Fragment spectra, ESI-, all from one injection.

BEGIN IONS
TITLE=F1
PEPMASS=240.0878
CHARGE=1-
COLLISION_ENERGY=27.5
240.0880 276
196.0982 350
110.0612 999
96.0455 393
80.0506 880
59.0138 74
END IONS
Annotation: Ion C11H14NO5-, likely [M-H]- of C11H15NO5; structure open.
Peaks:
59.0138: C2H3O2-
80.0506: C5H6N-
96.0455: C5H6NO-
110.0612: C6H8NO-
196.0982: C10H14NO3- loss of CO2
240.0880: C11H14NO5- (precursor)

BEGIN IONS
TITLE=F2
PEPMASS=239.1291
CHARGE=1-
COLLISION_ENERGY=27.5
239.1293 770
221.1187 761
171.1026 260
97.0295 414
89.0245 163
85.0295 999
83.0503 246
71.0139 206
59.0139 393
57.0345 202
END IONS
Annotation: Composition C13H19O4-; not identified further.
Peaks:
57.0345: C3H5O-
59.0139: C2H3O2-
71.0139: C3H3O2-
83.0503: C5H7O-
85.0295: C4H5O2-
89.0245: C3H5O3-
97.0295: C5H5O2-
171.1026: C9H15O3- loss of C4H4O
221.1187: C13H17O3- loss of H2O
239.1293: C13H19O4- (precursor)

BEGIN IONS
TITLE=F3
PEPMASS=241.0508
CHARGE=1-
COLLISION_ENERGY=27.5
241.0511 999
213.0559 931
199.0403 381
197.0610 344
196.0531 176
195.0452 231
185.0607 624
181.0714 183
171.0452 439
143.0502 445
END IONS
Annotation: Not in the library, but it fragments like Anthragallol (O=C1c2ccccc2C(=O)c2c1cc(O)c(O)c2O) offset by -13.9793 = +H2 -O. Ion C14H9O4-, neutral C14H10O4. The scaffold is a hypothesis.
Peaks:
143.0502: C10H7O- loss of C4H2O3
171.0452: C11H7O2- loss of C3H2O2
185.0607: C12H9O2- loss of C2O2
195.0452: C13H7O2- loss of CH2O2
196.0531: C13H8O2-•
197.0610: C13H9O2- loss of CO2
199.0403: C12H7O3- loss of C2H2O
213.0559: C13H9O3- loss of CO
241.0511: C14H9O4- (precursor)

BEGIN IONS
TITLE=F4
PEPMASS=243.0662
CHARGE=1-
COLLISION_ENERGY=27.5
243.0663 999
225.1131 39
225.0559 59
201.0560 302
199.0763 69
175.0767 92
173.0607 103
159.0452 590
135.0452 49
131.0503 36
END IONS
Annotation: Composition C14H11O4-; not identified further.
Peaks:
131.0503: C9H7O-
135.0452: C8H7O2-
159.0452: C10H7O2- loss of C4H4O2
173.0607: C11H9O2- loss of C3H2O2
199.0763: C13H11O2- loss of CO2
201.0560: C12H9O3- loss of C2H2O
225.0559: C14H9O3- loss of H2O
243.0663: C14H11O4- (precursor)

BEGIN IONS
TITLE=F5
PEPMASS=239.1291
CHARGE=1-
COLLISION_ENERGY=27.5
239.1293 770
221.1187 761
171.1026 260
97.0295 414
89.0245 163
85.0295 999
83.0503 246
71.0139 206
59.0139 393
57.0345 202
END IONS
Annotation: Composition C13H19O4-; not identified further.
Peaks:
57.0345: C3H5O-
59.0139: C2H3O2-
71.0139: C3H3O2-
83.0503: C5H7O-
85.0295: C4H5O2-
89.0245: C3H5O3-
97.0295: C5H5O2-
171.1026: C9H15O3- loss of C4H4O
221.1187: C13H17O3- loss of H2O
239.1293: C13H19O4- (precursor)

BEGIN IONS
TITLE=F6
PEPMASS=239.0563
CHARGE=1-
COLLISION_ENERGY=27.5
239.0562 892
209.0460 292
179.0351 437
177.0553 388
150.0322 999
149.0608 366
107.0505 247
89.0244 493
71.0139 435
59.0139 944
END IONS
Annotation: Composition C11H11O6-; not identified further.
Peaks:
59.0139: C2H3O2-
71.0139: C3H3O2-
89.0244: C3H5O3-
107.0505: C7H7O-
149.0608: C9H9O2- loss of C2H2O4
150.0322: C8H6O3-•
177.0553: C10H9O3- loss of CH2O3
179.0351: C9H7O4- loss of C2H4O2
209.0460: C10H9O5- loss of CH2O
239.0562: C11H11O6- (precursor)

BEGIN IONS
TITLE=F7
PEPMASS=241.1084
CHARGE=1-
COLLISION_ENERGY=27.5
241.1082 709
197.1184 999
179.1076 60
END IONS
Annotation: Ion C12H17O5-, likely [M-H]- of C12H18O5; structure open.
Peaks:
179.1076: C11H15O2- loss of CH2O3
197.1184: C11H17O3- loss of CO2
241.1082: C12H17O5- (precursor)

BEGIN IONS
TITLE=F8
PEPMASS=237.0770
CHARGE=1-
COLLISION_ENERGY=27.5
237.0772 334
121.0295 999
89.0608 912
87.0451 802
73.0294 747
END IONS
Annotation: Ion C12H13O5-, likely [M-H]- of C12H14O5; structure open. Class: Benzene and substituted derivatives.
Peaks:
73.0294: C3H5O2-
87.0451: C4H7O2-
89.0608: C4H9O2-
121.0295: C7H5O2-
237.0772: C12H13O5- (precursor)
Candidates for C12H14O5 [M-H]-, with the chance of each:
0.17 CC(O)C(C)OC(=O)c1ccccc1C(=O)O (in silico)
0.83 other

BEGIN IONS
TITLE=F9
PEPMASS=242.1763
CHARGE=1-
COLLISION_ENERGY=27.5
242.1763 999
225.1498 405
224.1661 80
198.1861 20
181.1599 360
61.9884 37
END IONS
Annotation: Ion C13H24NO3-, likely [M-H]- of C13H25NO3; structure open. Class: Fatty Acyls.
Peaks:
181.1599: C12H21O- loss of CH3NO2
198.1861: C12H24NO- loss of CO2
224.1661: C13H22NO2- loss of H2O
225.1498: C13H21O3- loss of NH3
242.1763: C13H24NO3- (precursor)
Candidates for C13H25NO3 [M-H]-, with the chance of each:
0.17 13-amino-13-oxotridecanoic acid, NC(=O)CCCCCCCCCCCC(=O)O (in silico)
0.83 other

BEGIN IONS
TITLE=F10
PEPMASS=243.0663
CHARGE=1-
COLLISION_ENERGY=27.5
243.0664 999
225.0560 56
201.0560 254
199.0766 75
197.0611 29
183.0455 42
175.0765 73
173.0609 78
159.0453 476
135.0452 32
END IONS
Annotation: Composition C14H11O4-; not identified further.
Peaks:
135.0452: C8H7O2-
159.0453: C10H7O2- loss of C4H4O2
173.0609: C11H9O2- loss of C3H2O2
183.0455: C12H7O2- loss of C2H4O2
197.0611: C13H9O2- loss of CH2O2
199.0766: C13H11O2- loss of CO2
201.0560: C12H9O3- loss of C2H2O
225.0560: C14H9O3- loss of H2O
243.0664: C14H11O4- (precursor)

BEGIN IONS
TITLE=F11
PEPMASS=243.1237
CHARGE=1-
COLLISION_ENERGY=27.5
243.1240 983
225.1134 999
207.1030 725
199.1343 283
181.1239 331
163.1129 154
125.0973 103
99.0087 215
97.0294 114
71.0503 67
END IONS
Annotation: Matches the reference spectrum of 4-Oxododecanedioic acid. Formula C12H20O5, ion [M-H]-, structure O=C(O)CCCCCCCC(=O)CCC(=O)O. (Organic acids and derivatives / Keto acids and derivatives).
Peaks:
71.0503: C4H7O-
97.0294: C5H5O2-
99.0087: C4H3O3- from *C(=O)CCC(=O)O
125.0973: C8H13O-
163.1129: C11H15O- loss of CH4O4
181.1239: C11H17O2- loss of CH2O3
199.1343: C11H19O3- loss of CO2
207.1030: C12H15O3- loss of 2 H2O
225.1134: C12H17O4- loss of H2O
243.1240: C12H19O5- (precursor)

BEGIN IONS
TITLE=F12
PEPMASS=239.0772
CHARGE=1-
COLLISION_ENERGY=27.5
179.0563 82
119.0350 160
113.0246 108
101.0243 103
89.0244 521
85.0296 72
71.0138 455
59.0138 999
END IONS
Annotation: Composition C8H15O8-; not identified further.
Peaks:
59.0138: C2H3O2-
71.0138: C3H3O2-
85.0296: C4H5O2-
89.0244: C3H5O3-
101.0243: C4H5O3-
113.0246: C5H5O3-
119.0350: C4H7O4-
179.0563: C6H11O6- loss of C2H4O2

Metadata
Source given for the study: Alsophila spinulosa
Acquired on: Q Exactive
Project: Reference metabolome of Alsophila spinulosa, several tissues, redundant spectra removed
